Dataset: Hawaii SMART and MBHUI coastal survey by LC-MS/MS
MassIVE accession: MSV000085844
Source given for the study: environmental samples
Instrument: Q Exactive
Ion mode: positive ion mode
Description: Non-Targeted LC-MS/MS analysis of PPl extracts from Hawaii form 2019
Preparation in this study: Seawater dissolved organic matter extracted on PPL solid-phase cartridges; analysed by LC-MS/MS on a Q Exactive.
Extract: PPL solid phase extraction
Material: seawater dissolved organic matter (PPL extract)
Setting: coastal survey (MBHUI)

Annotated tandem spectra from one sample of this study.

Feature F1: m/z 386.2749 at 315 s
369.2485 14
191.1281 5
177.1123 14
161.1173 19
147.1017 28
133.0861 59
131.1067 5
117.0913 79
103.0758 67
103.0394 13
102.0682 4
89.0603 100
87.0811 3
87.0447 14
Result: Likely formula C17H36O8 ([M+NH4]+, ion C17H40NO8+). Likely class: Organooxygen compounds. (p = 0.92).
Fragment ions: 87.0447 = C4H7O2+; 89.0603 = C4H9O2+; 103.0394 = C4H7O3+; 103.0758 = C5H11O2+; 117.0913 = C6H13O2+; 131.1067 = C7H15O2+; 133.0861 = C6H13O3+; 147.1017 = C7H15O3+; 161.1173 = C8H17O3+; 177.1123 = C8H17O4+; 191.1281 = C9H19O4+; 369.2485 = C17H37O8+ (NH3 lost)

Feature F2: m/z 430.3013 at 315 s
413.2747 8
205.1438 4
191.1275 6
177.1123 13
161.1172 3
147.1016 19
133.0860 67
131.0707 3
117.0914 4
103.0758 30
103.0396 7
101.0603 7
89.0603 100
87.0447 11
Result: Likely formula C19H40O9 ([M+NH4]+, ion C19H44NO9+). (p = 0.98).
Fragment ions: 87.0447 = C4H7O2+; 89.0603 = C4H9O2+; 101.0603 = C5H9O2+; 103.0396 = C4H7O3+; 103.0758 = C5H11O2+; 133.0860 = C6H13O3+; 147.1016 = C7H15O3+; 177.1123 = C8H17O4+; 191.1275 = C9H19O4+; 413.2747 = C19H41O9+ (NH3 lost)

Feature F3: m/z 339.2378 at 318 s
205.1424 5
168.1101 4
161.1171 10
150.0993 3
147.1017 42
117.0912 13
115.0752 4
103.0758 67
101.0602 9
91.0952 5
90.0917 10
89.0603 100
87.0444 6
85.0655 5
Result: Likely formula C16H34O7 ([M+H]+, ion C16H35O7+). (p = 0.95).
Fragment ions: 85.0655 = C5H9O+; 87.0444 = C4H7O2+; 89.0603 = C4H9O2+; 101.0602 = C5H9O2+; 103.0758 = C5H11O2+; 117.0912 = C6H13O2+; 147.1017 = C7H15O3+; 161.1171 = C8H17O3+

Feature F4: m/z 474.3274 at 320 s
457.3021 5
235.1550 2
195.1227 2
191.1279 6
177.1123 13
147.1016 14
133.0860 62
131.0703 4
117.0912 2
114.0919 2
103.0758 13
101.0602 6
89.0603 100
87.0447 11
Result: Level 3: related to the [M+NH4]+ ion of undecaethylene glycol, OCCOCCOCCOCCOCCOCCOCCOCCOCCOCCOCCO, with -CH2O2 (-46.0055 Da). That gives C21H44O10 ([M+NH4]+). The formula is firmer than the structure.
Fragment ions: 87.0447 = C4H7O2+; 89.0603 = C4H9O2+; 131.0703 = C6H11O3+; 133.0860 = C6H13O3+; 177.1123 = C8H17O4+; 457.3021 = C21H45O10+ (NH3 lost)

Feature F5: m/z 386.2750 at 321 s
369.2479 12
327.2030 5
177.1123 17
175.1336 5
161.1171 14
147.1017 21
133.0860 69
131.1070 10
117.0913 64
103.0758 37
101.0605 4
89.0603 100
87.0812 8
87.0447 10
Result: Likely formula C17H36O8 ([M+NH4]+, ion C17H40NO8+). (p = 0.93).
Fragment ions: 87.0447 = C4H7O2+; 87.0812 = C5H11O+; 89.0603 = C4H9O2+; 101.0605 = C5H9O2+; 103.0758 = C5H11O2+; 117.0913 = C6H13O2+; 131.1070 = C7H15O2+; 133.0860 = C6H13O3+; 147.1017 = C7H15O3+; 161.1171 = C8H17O3+; 175.1336 = C9H19O3+; 177.1123 = C8H17O4+; 327.2030 = C14H31O8+ (C3H9N lost)

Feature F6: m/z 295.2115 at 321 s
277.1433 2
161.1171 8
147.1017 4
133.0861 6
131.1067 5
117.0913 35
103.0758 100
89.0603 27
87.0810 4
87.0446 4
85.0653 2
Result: Likely formula C14H30O6 ([M+H]+, ion C14H31O6+). Likely class: Organooxygen compounds. (p = 0.98).
Fragment ions: 87.0446 = C4H7O2+; 87.0810 = C5H11O+; 89.0603 = C4H9O2+; 103.0758 = C5H11O2+; 117.0913 = C6H13O2+; 131.1067 = C7H15O2+; 133.0861 = C6H13O3+; 161.1171 = C8H17O3+

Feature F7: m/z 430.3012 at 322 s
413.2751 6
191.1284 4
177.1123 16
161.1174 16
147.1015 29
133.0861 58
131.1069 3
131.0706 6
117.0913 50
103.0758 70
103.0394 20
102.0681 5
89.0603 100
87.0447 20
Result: Likely formula C19H40O9 ([M+NH4]+, ion C19H44NO9+). Likely class: Organooxygen compounds. (p = 0.95).
Fragment ions: 87.0447 = C4H7O2+; 89.0603 = C4H9O2+; 103.0394 = C4H7O3+; 103.0758 = C5H11O2+; 117.0913 = C6H13O2+; 131.0706 = C6H11O3+; 133.0861 = C6H13O3+; 147.1015 = C7H15O3+; 161.1174 = C8H17O3+; 177.1123 = C8H17O4+; 191.1284 = C9H19O4+; 413.2751 = C19H41O9+ (NH3 lost)

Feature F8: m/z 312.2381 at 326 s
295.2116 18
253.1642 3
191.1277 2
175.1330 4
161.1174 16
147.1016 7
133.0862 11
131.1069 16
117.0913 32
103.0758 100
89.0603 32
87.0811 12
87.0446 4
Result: Likely formula C14H30O6 ([M+NH4]+, ion C14H34NO6+). (p = 0.98).
Fragment ions: 87.0811 = C5H11O+; 89.0603 = C4H9O2+; 103.0758 = C5H11O2+; 117.0913 = C6H13O2+; 131.1069 = C7H15O2+; 133.0862 = C6H13O3+; 147.1016 = C7H15O3+; 161.1174 = C8H17O3+; 295.2116 = C14H31O6+ (NH3 lost)
Structure candidates for C14H30O6 [M+NH4]+, most likely first: OCCCOCCCOCCCOCCOCCCO (in silico): 0.10; OCCCOCCCOCCCOCCCOCCO (in silico): 0.03; not listed: 0.87

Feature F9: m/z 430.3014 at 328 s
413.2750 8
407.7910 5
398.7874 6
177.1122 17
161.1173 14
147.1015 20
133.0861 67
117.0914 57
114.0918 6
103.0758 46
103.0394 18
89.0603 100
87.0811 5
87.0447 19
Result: Likely formula C19H40O9 ([M+NH4]+, ion C19H44NO9+). Likely class: Organooxygen compounds. (p = 0.94).
Fragment ions: 87.0447 = C4H7O2+; 87.0811 = C5H11O+; 89.0603 = C4H9O2+; 103.0394 = C4H7O3+; 103.0758 = C5H11O2+; 117.0914 = C6H13O2+; 133.0861 = C6H13O3+; 147.1015 = C7H15O3+; 161.1173 = C8H17O3+; 177.1122 = C8H17O4+; 413.2750 = C19H41O9+ (NH3 lost)

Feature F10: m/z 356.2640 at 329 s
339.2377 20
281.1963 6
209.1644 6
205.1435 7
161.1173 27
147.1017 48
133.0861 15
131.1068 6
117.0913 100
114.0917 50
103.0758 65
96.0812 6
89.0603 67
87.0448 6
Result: Composition C16H38NO7+; not identified further. (p = 0.98).
Fragment ions: 87.0448 = C4H7O2+; 89.0603 = C4H9O2+; 103.0758 = C5H11O2+; 117.0913 = C6H13O2+; 131.1068 = C7H15O2+; 133.0861 = C6H13O3+; 147.1017 = C7H15O3+; 161.1173 = C8H17O3+; 281.1963 = C13H29O6+ (C3H9NO lost); 339.2377 = C16H35O7+ (NH3 lost)

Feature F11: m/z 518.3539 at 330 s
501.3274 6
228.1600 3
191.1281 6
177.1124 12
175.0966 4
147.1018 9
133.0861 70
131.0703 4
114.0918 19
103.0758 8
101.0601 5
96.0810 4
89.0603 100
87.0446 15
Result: Likely formula C23H48O11 ([M+NH4]+, ion C23H52NO11+). Likely class: Organooxygen compounds. (p = 0.95).
Fragment ions: 87.0446 = C4H7O2+; 89.0603 = C4H9O2+; 101.0601 = C5H9O2+; 103.0758 = C5H11O2+; 131.0703 = C6H11O3+; 133.0861 = C6H13O3+; 147.1018 = C7H15O3+; 177.1124 = C8H17O4+; 191.1281 = C9H19O4+; 501.3274 = C23H49O11+ (NH3 lost)

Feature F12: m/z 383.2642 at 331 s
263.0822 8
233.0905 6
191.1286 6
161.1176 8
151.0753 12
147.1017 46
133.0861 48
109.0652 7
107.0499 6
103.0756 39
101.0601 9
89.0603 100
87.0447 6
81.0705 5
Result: Composition C18H39O8+; not identified further. Likely class: Organooxygen compounds. (p = 0.96).
Fragment ions: 81.0705 = C6H9+; 87.0447 = C4H7O2+; 89.0603 = C4H9O2+; 101.0601 = C5H9O2+; 103.0756 = C5H11O2+; 107.0499 = C7H7O+; 109.0652 = C7H9O+; 133.0861 = C6H13O3+; 147.1017 = C7H15O3+; 151.0753 = C9H11O2+; 161.1176 = C8H17O3+; 191.1286 = C9H19O4+
